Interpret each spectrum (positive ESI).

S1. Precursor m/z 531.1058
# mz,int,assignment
531.0983,7.2,
529.2591,5.1,
529.1252,11.8,
528.1044,28.9,
383.1734,9.8,
379.0826,10.6,C21H15O7+ loss of C9H5NaO
361.0768,7.0,
295.0573,10.8,C15H12NaO5+
278.0517,15.3,
277.0470,100.0,C15H10NaO4+
199.1784,5.5,
195.0400,29.5,
120.0850,5.2,
105.0695,5.0,C8H9+
The ion is C30H20NaO8+. Elutes at 4.1 min.

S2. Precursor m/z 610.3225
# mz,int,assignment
467.2658,7.3,C26H35N4O4+ loss of C6H9NO3
382.1777,23.4,C23H26O5+•
365.1691,7.0,
364.1667,52.1,
359.1577,6.8,
348.1925,6.3,C18H26N3O4+
235.1076,19.1,C12H15N2O3+
233.1617,6.6,C9H21N4O3+
229.1545,16.7,C11H21N2O3+
217.0994,22.0,
207.1112,11.6,
121.0863,14.6,
120.0802,100.0,C8H10N+
116.0702,8.2,C5H10NO2+
Likely formula C32H43N5O7 ([M+H]+, ion C32H44N5O7+). Likely class: Polypeptides. Elutes at 4.2 min.
Ranked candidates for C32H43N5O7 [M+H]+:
CC(C)CC(NC(=O)C(Cc1ccccc1)NC(=O)C(CO)NC(=O)C(N)Cc1ccccc1)C(=O)N1CCCC1C(=O)O (in silico): 0.14
CCC(C)C(NC(=O)C(Cc1ccccc1)NC(=O)C(CO)NC(=O)C(N)Cc1ccccc1)C(=O)N1CCCC1C(=O)O (in silico): 0.10
not listed: 0.76

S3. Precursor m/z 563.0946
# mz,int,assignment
561.3555,3.9,
472.0007,4.4,
364.0371,8.7,
363.0404,33.5,
346.0374,4.3,
345.0279,17.1,
329.0195,3.9,
327.0190,21.0,
309.0070,20.7,
295.0447,5.4,
294.0461,19.4,
293.0423,93.1,C15H10NaO5+
272.0646,18.2,
271.0598,100.0,C15H11O5+
The ion is C30H20NaO10+. Likely class: Isoflavonoids. Elutes at 4.5 min.

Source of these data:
Organism: Acinonyx jubatus
Mass spectrometer: maXis
Sample: method: C18 UHPLC, maXis Q-TOF, positive mode; material: feces; treatment: diet transition phase 3; extract: 50% methanol
Study: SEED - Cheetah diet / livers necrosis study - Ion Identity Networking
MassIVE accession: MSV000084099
